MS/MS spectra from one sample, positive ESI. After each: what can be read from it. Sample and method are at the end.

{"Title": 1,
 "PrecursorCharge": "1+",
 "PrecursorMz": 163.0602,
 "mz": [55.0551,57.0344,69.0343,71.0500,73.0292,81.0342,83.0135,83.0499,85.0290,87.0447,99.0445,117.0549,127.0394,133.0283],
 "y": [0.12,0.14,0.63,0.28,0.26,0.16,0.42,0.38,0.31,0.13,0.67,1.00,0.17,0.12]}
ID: Ion formula C6H11O5+; adduct and structure open. Estimated probability 1.00. Retention 0.2 min.
Fragment ions: 55.0551: C4H7+; 57.0344: C3H5O+; 69.0343: C4H5O+ (loss of C2H6O4); 71.0500: C4H7O+ (loss of C2H4O4); 73.0292: C3H5O2+ (loss of C3H6O3); 81.0342: C5H5O+ (loss of CH6O4); 83.0135: C4H3O2+ (loss of C2H8O3); 83.0499: C5H7O+ (loss of CH4O4); 85.0290: C4H5O2+ (loss of C2H6O3); 87.0447: C4H7O2+ (loss of C2H4O3); 99.0445: C5H7O2+ (loss of CH2O2 + H2O); 117.0549: C5H9O3+ (loss of CH2O2); 127.0394: C6H7O3+ (loss of 2 H2O)

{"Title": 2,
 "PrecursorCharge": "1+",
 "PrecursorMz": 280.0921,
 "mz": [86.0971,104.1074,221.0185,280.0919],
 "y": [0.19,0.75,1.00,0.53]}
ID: Best structure, with high confidence: Glycero-3-phosphocholine, C[N+](C)(C)CCOP(=O)([O-])OCC(O)CO (C8H20NO6P, [M+Na]+). Class: Glycerophospholipids. Estimated probability 0.98. Retention 0.2 min.
Ranked candidates for C8H20NO6P [M+Na]+: Glycero-3-phosphocholine, C[N+](C)(C)CCOP(=O)([O-])OCC(O)CO: 0.98; something else: 0.02
Fragment ions: 86.0971: C5H12N+; 104.1074: C5H14NO+ choline; 221.0185: C5H11NaO6P+ (loss of C3H9N); 280.0919: precursor

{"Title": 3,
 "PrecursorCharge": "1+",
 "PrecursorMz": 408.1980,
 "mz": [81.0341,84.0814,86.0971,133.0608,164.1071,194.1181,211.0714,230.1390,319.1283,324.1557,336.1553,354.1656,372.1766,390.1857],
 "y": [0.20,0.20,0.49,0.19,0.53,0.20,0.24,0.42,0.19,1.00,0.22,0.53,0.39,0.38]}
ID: Ion C16H30N3O9+, likely [M+H]+ of C16H29N3O9; structure open. Class: Carboxylic acids and derivatives. Estimated probability 0.96. Retention 0.3 min.
Ranked candidates for C16H29N3O9 [M+H]+: CCC(C)C(NCC1(O)OCC(O)C(O)C1O)C(=O)NC(CC(N)=O)C(=O)O: 0.10; CC(C)CC(NCC(=O)C(O)C(O)C(O)CO)C(=O)NC(CC(N)=O)C(=O)O (in silico): 0.07; something else: 0.83
Fragment ions: 81.0341: C5H5O+; 84.0814: C5H10N+; 86.0971: C5H12N+; 133.0608: C4H9N2O3+; 164.1071: C10H14NO+; 194.1181: C11H16NO2+; 211.0714: C9H11N2O4+; 230.1390: C11H20NO4+; 319.1283: C16H19N2O5+ (loss of H11NO4); 324.1557: C15H22N3O5+ (loss of CH8O4); 336.1553: C16H22N3O5+ (loss of H8O4); 354.1656: C16H24N3O6+ (loss of 3 H2O); 372.1766: C16H26N3O7+ (loss of 2 H2O)

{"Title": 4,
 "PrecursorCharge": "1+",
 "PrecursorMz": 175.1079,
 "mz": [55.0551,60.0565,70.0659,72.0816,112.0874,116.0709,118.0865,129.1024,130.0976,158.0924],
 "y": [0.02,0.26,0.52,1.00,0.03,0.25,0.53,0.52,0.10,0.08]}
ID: Tentative: Gly-Val (C7H14N2O3, [M+H]+), CC(C)C(NC(=O)CN)C(=O)O, or a close isomer. Class: Carboxylic acids and derivatives. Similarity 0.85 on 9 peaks. Retention 0.4 min.
Fragment ions: 55.0551: C4H7+; 70.0659: C4H8N+; 72.0816: C4H10N+; 116.0709: C5H10NO2+ (loss of C2H5NO); 118.0865: C5H12NO2+ (loss of C2H3NO); 129.1024: C6H13N2O+ (loss of CH2O2)

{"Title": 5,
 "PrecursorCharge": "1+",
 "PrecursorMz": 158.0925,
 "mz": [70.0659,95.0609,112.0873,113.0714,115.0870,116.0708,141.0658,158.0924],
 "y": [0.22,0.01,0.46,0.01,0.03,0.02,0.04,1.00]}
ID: Ion formula C6H12N3O2+; adduct and structure open. Class: Carboxylic acids and derivatives. Estimated probability 1.00. Retention 0.3 min.
Fragment ions: 70.0659: C4H8N+ (loss of C2H4N2O2); 112.0873: C5H10N3+ (loss of CH2O2); 115.0870: C5H11N2O+ (loss of HNCO); 141.0658: C6H9N2O2+ (loss of NH3); 158.0924: precursor

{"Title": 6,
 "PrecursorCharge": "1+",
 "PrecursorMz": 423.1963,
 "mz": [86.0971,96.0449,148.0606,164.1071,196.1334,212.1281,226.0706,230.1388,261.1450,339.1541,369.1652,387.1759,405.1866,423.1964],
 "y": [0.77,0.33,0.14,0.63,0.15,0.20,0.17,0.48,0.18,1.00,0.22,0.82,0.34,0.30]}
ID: Ion C17H31N2O10+, likely [M+H]+ of C17H30N2O10; structure open. Class: Carboxylic acids and derivatives. Estimated probability 0.97. Retention 0.4 min.
Ranked candidates for C17H30N2O10 [M+H]+: CC(C)CC(NCC(=O)C(O)C(O)C(O)CO)C(=O)NC(CCC(=O)O)C(=O)O (in silico): 0.14; N-Fructosyl isoleucylglutamate, CCC(C)C(NCC1(O)OCC(O)C(O)C1O)C(=O)NC(CCC(=O)O)C(=O)O: 0.05; CCC(C)C(NCC(=O)C(O)C(O)C(O)CO)C(=O)NC(CCC(=O)O)C(=O)O (in silico): 0.03; something else: 0.78
Fragment ions: 86.0971: C5H12N+; 96.0449: C5H6NO+; 148.0606: C5H10NO4+; 164.1071: C10H14NO+; 196.1334: C11H18NO2+; 212.1281: C11H18NO3+; 226.0706: C10H12NO5+; 230.1388: C11H20NO4+; 261.1450: C11H21N2O5+; 369.1652: C17H25N2O7+ (loss of 3 H2O); 387.1759: C17H27N2O8+ (loss of 2 H2O); 405.1866: C17H29N2O9+ (loss of H2O); 423.1964: precursor

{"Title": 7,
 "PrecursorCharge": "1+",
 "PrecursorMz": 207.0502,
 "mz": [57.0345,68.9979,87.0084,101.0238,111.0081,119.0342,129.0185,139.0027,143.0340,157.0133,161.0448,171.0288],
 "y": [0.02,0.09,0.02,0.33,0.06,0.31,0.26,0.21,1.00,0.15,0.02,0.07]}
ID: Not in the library, but it fragments like Trimethyl citrate (COC(=O)CC(O)(CC(=O)OC)C(=O)OC) offset by -28.0313 = -C2H4. (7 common, 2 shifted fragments) That gives C7H10O7 ([M+H]+). The formula is firmer than the structure. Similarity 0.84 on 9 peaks. Retention 0.5 min.
Fragment ions: 57.0345: C3H5O+; 68.9979: C3HO2+; 87.0084: C3H3O3+; 101.0238: C4H5O3+; 119.0342: C4H7O4+ (loss of C3H4O3); 129.0185: C5H5O4+ (loss of C2H6O3); 143.0340: C6H7O4+ (loss of CH2O2 + H2O); 157.0133: C6H5O5+ (loss of CH6O2)

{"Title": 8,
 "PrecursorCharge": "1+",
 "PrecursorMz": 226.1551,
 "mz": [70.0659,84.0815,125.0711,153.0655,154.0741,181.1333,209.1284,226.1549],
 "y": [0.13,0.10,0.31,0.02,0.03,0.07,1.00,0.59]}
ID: Ion C11H20N3O2+, likely [M+H]+ of C11H19N3O2; structure open. Class: Carboxylic acids and derivatives. Estimated probability 0.83. Retention 0.3 min.
Ranked candidates for C11H19N3O2 [M+H]+: NCCCCC1NC(=O)C2CCCN2C1=O: 0.30; something else: 0.70
Fragment ions: 70.0659: C4H8N+; 84.0815: C5H10N+; 125.0711: C6H9N2O+; 181.1333: C10H17N2O+ (loss of CH3NO); 209.1284: C11H17N2O2+ (loss of NH3); 226.1549: precursor

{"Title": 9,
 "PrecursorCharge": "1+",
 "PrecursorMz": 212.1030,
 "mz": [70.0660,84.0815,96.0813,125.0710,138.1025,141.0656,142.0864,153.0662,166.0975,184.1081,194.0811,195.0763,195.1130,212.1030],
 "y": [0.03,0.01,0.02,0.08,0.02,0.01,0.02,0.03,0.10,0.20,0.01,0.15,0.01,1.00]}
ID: Ion formula C9H14N3O3+; adduct and structure open. Class: Carboxylic acids and derivatives. Estimated probability 1.00. Retention 0.3 min.
Fragment ions: 70.0660: C4H8N+; 96.0813: C6H10N+; 125.0710: C6H9N2O+ (loss of C3H5NO2); 138.1025: C7H12N3+ (loss of C2H2O3); 141.0656: C6H9N2O2+ (loss of C3H5NO); 142.0864: C7H12NO2+ (loss of C2H2N2O); 153.0662: C7H9N2O2+ (loss of C2H5NO); 166.0975: C8H12N3O+ (loss of CH2O2); 184.1081: C8H14N3O2+ (loss of CO); 195.0763: C9H11N2O3+ (loss of NH3); 212.1030: precursor

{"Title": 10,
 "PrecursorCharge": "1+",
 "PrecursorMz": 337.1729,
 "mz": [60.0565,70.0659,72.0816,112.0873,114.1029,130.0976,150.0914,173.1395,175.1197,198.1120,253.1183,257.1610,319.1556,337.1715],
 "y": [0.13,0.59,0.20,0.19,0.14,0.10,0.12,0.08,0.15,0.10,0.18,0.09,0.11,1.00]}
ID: Ion C12H25N4O7+, likely [M+H]+ of C12H24N4O7; structure open. Estimated probability 0.97. Retention 0.3 min.
Ranked candidates for C12H24N4O7 [M+H]+: N2-Fructopyranosylarginine, N=C(N)NCCCC(NCC1(O)OCC(O)C(O)C1O)C(=O)O: 0.15; NC(N)=NCCCC(NCC(=O)C(O)C(O)C(O)CO)C(=O)O: 0.13; NC(N)=NCCCC(NC(C=O)C(O)C(O)C(O)CO)C(=O)O (in silico): 0.07; N=C(N)N(CCCC(N)C(=O)O)CC1(O)OCC(O)C(O)C1O: 0.04; something else: 0.61
Fragment ions: 70.0659: C4H8N+; 72.0816: C4H10N+; 112.0873: C5H10N3+; 114.1029: C5H12N3+; 130.0976: C5H12N3O+; 150.0914: C9H12NO+; 173.1395: C7H17N4O+; 175.1197: C6H15N4O2+; 198.1120: C10H16NO3+; 257.1610: C11H21N4O3+ (loss of CH4O4); 337.1715: precursor

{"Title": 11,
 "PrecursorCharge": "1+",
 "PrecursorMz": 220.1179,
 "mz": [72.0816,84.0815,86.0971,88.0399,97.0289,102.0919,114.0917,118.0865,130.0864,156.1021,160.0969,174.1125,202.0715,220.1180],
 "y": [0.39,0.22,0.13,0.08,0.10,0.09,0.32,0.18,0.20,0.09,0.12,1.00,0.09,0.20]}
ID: Ion C9H18NO5+, likely [M+H]+ of C9H17NO5; structure open. Class: Carboxylic acids and derivatives. Estimated probability 0.95. Retention 0.3 min.
Fragment ions: 72.0816: C4H10N+; 84.0815: C5H10N+; 86.0971: C5H12N+; 88.0399: C3H6NO2+; 97.0289: C5H5O2+; 102.0919: C5H12NO+; 114.0917: C6H12NO+; 118.0865: C5H12NO2+; 130.0864: C6H12NO2+ (loss of C3H6O3); 156.1021: C8H14NO2+ (loss of CH2O2 + H2O); 160.0969: C7H14NO3+ (loss of C2H4O2); 174.1125: C8H16NO3+ (loss of CH2O2); 220.1180: precursor

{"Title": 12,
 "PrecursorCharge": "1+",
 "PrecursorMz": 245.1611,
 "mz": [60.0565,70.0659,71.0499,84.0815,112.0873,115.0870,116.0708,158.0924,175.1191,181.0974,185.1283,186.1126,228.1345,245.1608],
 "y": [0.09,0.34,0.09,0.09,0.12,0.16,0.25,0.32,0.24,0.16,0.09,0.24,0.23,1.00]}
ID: [M+H]+ of C4:0 N-Acyl Arginine (C10H20N4O3); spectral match. CCCC(=O)NC(CCCN=C(N)N)C(=O)O. Retention 0.5 min.
Fragment ions: 70.0659: C4H8N+; 71.0499: C4H7O+; 112.0873: C5H10N3+; 115.0870: C5H11N2O+; 116.0708: C5H10NO2+; 158.0924: C6H12N3O2+ (loss of C4H9NO); 175.1191: C6H15N4O2+ (loss of C4H6O); 185.1283: C9H17N2O2+ (loss of CH4N2O); 186.1126: C9H16NO3+ (loss of CH5N3); 228.1345: C10H18N3O3+ (loss of NH3); 245.1608: precursor

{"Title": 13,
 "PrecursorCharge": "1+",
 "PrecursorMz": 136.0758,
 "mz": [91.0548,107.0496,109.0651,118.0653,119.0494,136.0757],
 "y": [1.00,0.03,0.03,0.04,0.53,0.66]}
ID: Ion formula C8H10NO+; adduct and structure open. May be an in-source fragment. Estimated probability 1.00. Retention 0.3 min.
Fragment ions: 91.0548: C7H7+ (loss of CH3NO); 118.0653: C8H8N+ (loss of H2O); 119.0494: C8H7O+ (loss of NH3); 136.0757: precursor

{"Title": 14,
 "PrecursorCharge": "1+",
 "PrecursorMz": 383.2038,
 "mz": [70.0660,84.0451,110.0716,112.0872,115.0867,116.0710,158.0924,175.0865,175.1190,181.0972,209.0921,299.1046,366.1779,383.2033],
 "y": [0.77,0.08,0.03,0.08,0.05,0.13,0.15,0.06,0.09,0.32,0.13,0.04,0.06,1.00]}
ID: Ion C16H27N6O5+, likely [M+H]+ of C16H26N6O5; structure open. Class: Polypeptides. Estimated probability 0.96. Retention 0.4 min.
Ranked candidates for C16H26N6O5 [M+H]+: PyroGlu-Pro-Arg, NC(N)=NCCCC(NC(=O)C1CCCN1C(=O)C1CCC(=O)N1)C(=O)O: 0.47; something else: 0.53
Fragment ions: 70.0660: C4H8N+; 84.0451: C4H6NO+; 110.0716: C5H8N3+; 112.0872: C5H10N3+; 115.0867: C5H11N2O+; 116.0710: C5H10NO2+; 158.0924: C6H12N3O2+; 175.0865: C10H11N2O+; 175.1190: C6H15N4O2+; 181.0972: C9H13N2O2+; 209.0921: C10H13N2O3+; 366.1779: C16H24N5O5+ (loss of NH3); 383.2033: precursor

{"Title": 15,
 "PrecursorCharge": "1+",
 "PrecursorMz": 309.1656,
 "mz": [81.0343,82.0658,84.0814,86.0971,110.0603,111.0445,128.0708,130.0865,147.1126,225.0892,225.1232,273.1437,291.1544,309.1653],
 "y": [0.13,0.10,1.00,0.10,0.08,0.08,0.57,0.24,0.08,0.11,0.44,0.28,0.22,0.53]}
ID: Level 3: C12H24N2O7 | [M+H]+ | fructosyl-lysine or isomer | NC(CCCCNCC(=O)C(O)C(O)C(O)CO)C(=O)O. Compound class: Carboxylic acids and derivatives. Retention 0.3 min.
Fragment ions: 81.0343: C5H5O+; 82.0658: C5H8N+; 84.0814: C5H10N+; 86.0971: C5H12N+; 110.0603: C6H8NO+; 111.0445: C6H7O2+; 128.0708: C6H10NO2+; 130.0865: C6H12NO2+; 147.1126: C6H15N2O2+; 225.1232: C11H17N2O3+ (loss of CH8O4); 291.1544: C12H23N2O6+ (loss of H2O); 309.1653: precursor

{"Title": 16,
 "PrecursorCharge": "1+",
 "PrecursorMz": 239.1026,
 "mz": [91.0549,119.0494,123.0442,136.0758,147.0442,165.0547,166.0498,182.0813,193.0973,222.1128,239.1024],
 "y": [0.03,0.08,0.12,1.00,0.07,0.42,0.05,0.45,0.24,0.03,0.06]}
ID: [M+H]+, C11H14N2O4, C(O)(CN)=NC(Cc1ccc(O)cc1)C(=O)O, Gly-Tyr [level 2]. (Organic acids and derivatives > Carboxylic acids and derivatives). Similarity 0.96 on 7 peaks. Retention 0.4 min.
Fragment ions: 91.0549: C7H7+ benzyl/tropylium; 119.0494: C8H7O+; 123.0442: C7H7O2+; 136.0758: C8H10NO+ tyrosine immonium; 147.0442: C9H7O2+ (loss of C2H8N2O2); 165.0547: C9H9O3+ (loss of C2H6N2O); 182.0813: C9H12NO3+ (loss of C2H3NO); 193.0973: C10H13N2O2+ (loss of CH2O2); 239.1024: precursor

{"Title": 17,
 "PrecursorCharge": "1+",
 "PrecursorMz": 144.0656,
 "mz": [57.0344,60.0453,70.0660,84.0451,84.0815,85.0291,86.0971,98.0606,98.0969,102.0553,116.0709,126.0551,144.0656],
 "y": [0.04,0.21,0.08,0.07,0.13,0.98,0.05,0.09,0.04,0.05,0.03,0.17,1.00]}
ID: Ion formula C6H10NO3+; adduct and structure open. Estimated probability 1.00. Retention 0.3 min.
Fragment ions: 57.0344: C3H5O+ (loss of C3H5NO2); 60.0453: C2H6NO+ (loss of C4H4O2); 70.0660: C4H8N+ (loss of C2H2O3); 84.0451: C4H6NO+ (loss of C2H4O2); 85.0291: C4H5O2+ (loss of C2H5NO); 98.0606: C5H8NO+ (loss of CH2O2); 102.0553: C4H8NO2+ (loss of C2H2O); 126.0551: C6H8NO2+ (loss of H2O); 144.0656: precursor

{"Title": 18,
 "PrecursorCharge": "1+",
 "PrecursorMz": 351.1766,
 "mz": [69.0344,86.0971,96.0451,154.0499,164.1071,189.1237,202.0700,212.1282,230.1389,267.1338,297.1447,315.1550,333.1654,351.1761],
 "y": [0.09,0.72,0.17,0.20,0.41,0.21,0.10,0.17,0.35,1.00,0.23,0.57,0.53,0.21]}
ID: Ion C14H27N2O8+, likely [M+H]+ of C14H26N2O8; structure open. Class: Carboxylic acids and derivatives. Estimated probability 0.99. Retention 0.5 min.
Ranked candidates for C14H26N2O8 [M+H]+: CC(C)CC(NCC(=O)C(O)C(O)C(O)CO)C(=O)NCC(=O)O (in silico): 0.10; CC(C)CC(NC(C=O)C(O)C(O)C(O)CO)C(=O)NCC(=O)O (in silico): 0.03; something else: 0.87
Fragment ions: 69.0344: C4H5O+; 86.0971: C5H12N+; 96.0451: C5H6NO+; 154.0499: C7H8NO3+; 164.1071: C10H14NO+; 189.1237: C8H17N2O3+; 212.1282: C11H18NO3+; 230.1389: C11H20NO4+; 267.1338: C13H19N2O4+ (loss of CH8O4); 297.1447: C14H21N2O5+ (loss of 3 H2O); 315.1550: C14H23N2O6+ (loss of 2 H2O); 333.1654: C14H25N2O7+ (loss of H2O); 351.1761: precursor

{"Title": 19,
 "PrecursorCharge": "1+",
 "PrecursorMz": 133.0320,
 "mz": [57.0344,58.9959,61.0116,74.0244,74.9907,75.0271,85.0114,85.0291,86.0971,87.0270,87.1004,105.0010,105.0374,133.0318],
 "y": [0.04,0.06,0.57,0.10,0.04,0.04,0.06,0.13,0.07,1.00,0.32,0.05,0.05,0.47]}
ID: Ion formula C5H9O2S+; adduct and structure open. Estimated probability 0.97. Retention 0.3 min.
Fragment ions: 58.9959: C2H3S+ (loss of C3H6O2); 61.0116: C2H5S+ (loss of C3H4O2); 85.0114: C4H5S+ (loss of CH4O2); 85.0291: C4H5O2+ (loss of CH4S); 87.0270: C4H7S+ (loss of CH2O2); 105.0010: C3H5O2S+ (loss of C2H4); 105.0374: C4H9OS+ (loss of CO); 133.0318: precursor

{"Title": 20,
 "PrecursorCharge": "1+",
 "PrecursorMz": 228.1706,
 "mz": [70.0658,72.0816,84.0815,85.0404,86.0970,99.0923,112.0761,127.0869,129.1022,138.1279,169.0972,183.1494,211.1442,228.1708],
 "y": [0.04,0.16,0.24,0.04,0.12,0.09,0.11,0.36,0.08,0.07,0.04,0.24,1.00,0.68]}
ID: Ion formula C11H22N3O2+; adduct and structure open. Class: Carboxylic acids and derivatives. Estimated probability 0.97. Retention 0.4 min.
Ranked candidates for C11H21N3O2 [M+H]+: 3-(4-aminobutyl)-6-propan-2-ylpiperazine-2,5-dione, CC(C)C1NC(=O)C(CCCCN)NC1=O (in silico): 0.10; something else: 0.90
Fragment ions: 72.0816: C4H10N+; 84.0815: C5H10N+; 86.0970: C5H12N+; 99.0923: C5H11N2+; 112.0761: C6H10NO+; 127.0869: C6H11N2O+; 129.1022: C6H13N2O+ (loss of C5H9NO); 138.1279: C9H16N+ (loss of C2H6N2O2); 169.0972: C8H13N2O2+ (loss of C3H9N); 183.1494: C10H19N2O+ (loss of CH3NO); 211.1442: C11H19N2O2+ (loss of NH3); 228.1708: precursor

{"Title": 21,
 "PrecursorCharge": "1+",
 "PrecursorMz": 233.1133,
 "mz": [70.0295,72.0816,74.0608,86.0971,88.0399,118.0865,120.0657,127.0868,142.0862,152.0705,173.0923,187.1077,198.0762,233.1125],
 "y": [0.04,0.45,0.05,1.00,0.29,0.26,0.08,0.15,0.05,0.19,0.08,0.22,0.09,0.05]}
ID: Ion C9H17N2O5+, likely [M+H]+ of C9H16N2O5; structure open. Class: Carboxylic acids and derivatives. Estimated probability 1.00. Retention 0.4 min.
Ranked candidates for C9H16N2O5 [M+H]+: Aspartyl-Valine, CC(C)C(NC(=O)C(N)CC(=O)O)C(=O)O: 0.18; something else: 0.82
Fragment ions: 72.0816: C4H10N+; 74.0608: C3H8NO+; 86.0971: C5H12N+; 88.0399: C3H6NO2+; 118.0865: C5H12NO2+; 120.0657: C4H10NO3+; 127.0868: C6H11N2O+; 142.0862: C7H12NO2+ (loss of C2H5NO3); 152.0705: C8H10NO2+ (loss of CH7NO3); 173.0923: C7H13N2O3+ (loss of C2H4O2); 187.1077: C8H15N2O3+ (loss of CH2O2); 198.0762: C9H12NO4+ (loss of H2O + NH3); 233.1125: precursor

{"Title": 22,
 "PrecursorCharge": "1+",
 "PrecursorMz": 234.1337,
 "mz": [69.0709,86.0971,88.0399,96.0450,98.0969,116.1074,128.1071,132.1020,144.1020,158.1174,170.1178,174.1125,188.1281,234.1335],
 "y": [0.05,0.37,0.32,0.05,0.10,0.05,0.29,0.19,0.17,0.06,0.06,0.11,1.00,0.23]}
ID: Ion C10H20NO5+, likely [M+H]+ of C10H19NO5; structure open. Class: Carboxylic acids and derivatives. Estimated probability 0.95. Retention 0.4 min.
Ranked candidates for C10H19NO5 [M+H]+: CC(C)CC(NCC(O)CC(=O)O)C(=O)O (in silico): 0.16; CC(C)CC(NCCC(O)C(=O)O)C(=O)O: 0.11; something else: 0.73
Fragment ions: 69.0709: C5H9+; 86.0971: C5H12N+; 88.0399: C3H6NO2+; 96.0450: C5H6NO+; 98.0969: C6H12N+; 116.1074: C6H14NO+; 128.1071: C7H14NO+; 132.1020: C6H14NO2+; 144.1020: C7H14NO2+ (loss of C3H6O3); 158.1174: C8H16NO2+ (loss of C2H4O3); 170.1178: C9H16NO2+ (loss of CH2O2 + H2O); 174.1125: C8H16NO3+ (loss of C2H4O2); 188.1281: C9H18NO3+ (loss of CH2O2); 234.1335: precursor

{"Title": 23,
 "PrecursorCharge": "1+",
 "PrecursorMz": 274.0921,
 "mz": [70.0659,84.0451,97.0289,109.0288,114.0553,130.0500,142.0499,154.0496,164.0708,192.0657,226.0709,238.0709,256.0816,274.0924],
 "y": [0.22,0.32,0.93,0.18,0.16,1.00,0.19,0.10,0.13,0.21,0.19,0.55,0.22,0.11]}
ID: Ion formula C11H16NO7+; adduct and structure open. Class: Carboxylic acids and derivatives. Estimated probability 0.99. Retention 0.3 min.
Fragment ions: 70.0659: C4H8N+; 84.0451: C4H6NO+; 97.0289: C5H5O2+; 109.0288: C6H5O2+; 114.0553: C5H8NO2+; 130.0500: C5H8NO3+; 142.0499: C6H8NO3+; 154.0496: C7H8NO3+; 164.0708: C9H10NO2+; 192.0657: C10H10NO3+ (loss of CH6O4); 226.0709: C10H12NO5+ (loss of CH4O2); 238.0709: C11H12NO5+ (loss of 2 H2O); 256.0816: C11H14NO6+ (loss of H2O); 274.0924: precursor

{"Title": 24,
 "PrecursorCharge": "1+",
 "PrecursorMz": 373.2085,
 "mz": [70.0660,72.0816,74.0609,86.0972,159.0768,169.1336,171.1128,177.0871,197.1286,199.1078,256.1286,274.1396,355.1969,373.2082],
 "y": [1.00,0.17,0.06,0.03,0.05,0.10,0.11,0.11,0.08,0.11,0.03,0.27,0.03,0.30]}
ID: Ion C16H29N4O6+, likely [M+H]+ of C16H28N4O6; structure open. Class: Polypeptides. Estimated probability 1.00. Retention 0.5 min.
Ranked candidates for C16H28N4O6 [M+H]+: CC(C)C(N)C(=O)N1CCCC1C(=O)NC(C(=O)NCC(=O)O)C(C)O (in silico): 0.15; something else: 0.85
Fragment ions: 70.0660: C4H8N+; 72.0816: C4H10N+; 74.0609: C3H8NO+; 159.0768: C6H11N2O3+; 169.1336: C9H17N2O+; 171.1128: C8H15N2O2+; 177.0871: C6H13N2O4+; 197.1286: C10H17N2O2+; 199.1078: C9H15N2O3+; 274.1396: C11H20N3O5+ (loss of C5H9NO); 373.2082: precursor

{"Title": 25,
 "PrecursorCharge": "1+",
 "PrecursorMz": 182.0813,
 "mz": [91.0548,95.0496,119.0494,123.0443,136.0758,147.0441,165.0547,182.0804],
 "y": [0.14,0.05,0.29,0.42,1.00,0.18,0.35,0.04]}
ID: [M+H]+, C9H11NO3, NC(Cc1ccc(O)cc1)C(=O)O, Tyrosine [level 2]. Belongs to Organic acids and derivatives > Carboxylic acids and derivatives. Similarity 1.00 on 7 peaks. Retention 0.3 min.
Fragment ions: 91.0548: C7H7+ (loss of C2H5NO3); 95.0496: C6H7O+ (loss of C3H5NO2); 119.0494: C8H7O+ (loss of CH5NO2); 123.0443: C7H7O2+ (loss of C2H5NO); 136.0758: C8H10NO+ (loss of CH2O2); 147.0441: C9H7O2+ (loss of H2O + NH3); 165.0547: C9H9O3+ (loss of NH3); 182.0804: precursor

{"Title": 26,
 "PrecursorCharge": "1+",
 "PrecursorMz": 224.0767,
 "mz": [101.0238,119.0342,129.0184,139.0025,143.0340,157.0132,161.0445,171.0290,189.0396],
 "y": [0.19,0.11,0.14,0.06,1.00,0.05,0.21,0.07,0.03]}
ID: Ion C7H14NO7+, likely [M+NH4]+ of C7H10O7; structure open. Class: Carboxylic acids and derivatives. Estimated probability 1.00. Retention 0.5 min.
Ranked candidates for C7H10O7 [M+NH4]+: 3-Hydroxy-3-(methoxycarbonyl)pentanedioic acid, COC(=O)C(O)(CC(=O)O)CC(=O)O: 0.12; 2-hydroxy-2-(2-methoxy-2-oxoethyl)butanedioic acid, COC(=O)CC(O)(CC(=O)O)C(=O)O: 0.08; something else: 0.80
Fragment ions: 101.0238: C4H5O3+; 119.0342: C4H7O4+; 129.0184: C5H5O4+ (loss of C2H9NO3); 143.0340: C6H7O4+ (loss of CH7NO3); 157.0132: C6H5O5+ (loss of CH9NO2); 161.0445: C6H9O5+ (loss of CH5NO2); 171.0290: C7H7O5+ (loss of 2 H2O + NH3)

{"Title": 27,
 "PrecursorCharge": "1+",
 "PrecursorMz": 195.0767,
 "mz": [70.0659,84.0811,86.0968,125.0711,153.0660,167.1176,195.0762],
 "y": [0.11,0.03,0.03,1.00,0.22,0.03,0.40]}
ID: Ion formula C9H11N2O3+; adduct and structure open. Estimated probability 1.00. Retention 0.4 min.
Fragment ions: 70.0659: C4H8N+; 125.0711: C6H9N2O+ (loss of C3H2O2); 153.0660: C7H9N2O2+ (loss of C2H2O); 195.0762: precursor

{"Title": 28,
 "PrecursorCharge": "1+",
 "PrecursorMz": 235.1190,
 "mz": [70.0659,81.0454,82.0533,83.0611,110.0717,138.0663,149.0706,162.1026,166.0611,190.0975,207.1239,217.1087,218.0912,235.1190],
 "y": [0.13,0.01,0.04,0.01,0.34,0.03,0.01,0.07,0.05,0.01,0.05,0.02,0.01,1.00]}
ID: Ion formula C11H15N4O2+; adduct and structure open. Class: Carboxylic acids and derivatives. Estimated probability 1.00. Retention 0.3 min.
Fragment ions: 70.0659: C4H8N+; 110.0717: C5H8N3+; 138.0663: C6H8N3O+ (loss of C5H7NO); 162.1026: C9H12N3+ (loss of C2H3NO2); 166.0611: C7H8N3O2+ (loss of C4H7N); 207.1239: C10H15N4O+ (loss of CO); 217.1087: C11H13N4O+ (loss of H2O); 235.1190: precursor

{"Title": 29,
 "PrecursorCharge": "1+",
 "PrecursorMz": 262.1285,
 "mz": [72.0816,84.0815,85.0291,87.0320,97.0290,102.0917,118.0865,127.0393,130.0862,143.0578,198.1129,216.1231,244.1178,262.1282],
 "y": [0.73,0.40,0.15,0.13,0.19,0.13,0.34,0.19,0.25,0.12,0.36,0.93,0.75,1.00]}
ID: Ion formula C11H20NO6+; adduct and structure open. Class: Carboxylic acids and derivatives. Estimated probability 1.00. Retention 0.3 min.
Ranked candidates for C11H21NO7 [M+H-H2O]+: N-(1-Deoxy-1-fructosyl)valine, CC(C)C(NCC1(O)OC(CO)C(O)C1O)C(=O)O: 0.16; CC(C)C(NCC(=O)C(O)C(O)C(O)CO)C(=O)O: 0.10; N-(1-deoxy-fructopyranos-1-yl)-valine betaine, CC(C)C(NCC1(O)OCC(O)C(O)C1O)C(=O)O: 0.04; something else: 0.70
Fragment ions: 72.0816: C4H10N+; 84.0815: C5H10N+; 85.0291: C4H5O2+; 97.0290: C5H5O2+; 102.0917: C5H12NO+; 118.0865: C5H12NO2+; 127.0393: C6H7O3+; 130.0862: C6H12NO2+; 198.1129: C10H16NO3+ (loss of CH2O2 + H2O); 216.1231: C10H18NO4+ (loss of CH2O2); 244.1178: C11H18NO5+ (loss of H2O); 262.1282: precursor

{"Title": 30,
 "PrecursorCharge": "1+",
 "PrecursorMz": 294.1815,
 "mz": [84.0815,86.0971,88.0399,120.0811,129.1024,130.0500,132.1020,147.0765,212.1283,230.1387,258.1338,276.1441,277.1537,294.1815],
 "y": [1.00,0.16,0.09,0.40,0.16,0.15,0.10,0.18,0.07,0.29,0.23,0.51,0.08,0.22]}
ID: Ion C15H24N3O3+, likely [M+H]+ of C15H23N3O3; structure open. Class: Carboxylic acids and derivatives. Estimated probability 0.96. Retention 0.5 min.
Ranked candidates for C15H23N3O3 [M+H]+: Lysylphenylalanine, NCCCCC(N)C(=O)NC(Cc1ccccc1)C(=O)O: 0.47; phenylalanyllysine, NCCCCC(NC(=O)C(N)Cc1ccccc1)C(=O)O: 0.11; something else: 0.42
Fragment ions: 84.0815: C5H10N+; 86.0971: C5H12N+; 88.0399: C3H6NO2+; 120.0811: C8H10N+; 129.1024: C6H13N2O+; 130.0500: C5H8NO3+; 132.1020: C6H14NO2+; 147.0765: C5H11N2O3+; 212.1283: C11H18NO3+ (loss of C4H6N2); 294.1815: precursor

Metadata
Species: Solanum tuberosum
Acquired on: Orbitrap
Material: tuber skin (periderm)
Extract: methanol with 1% acetic acid
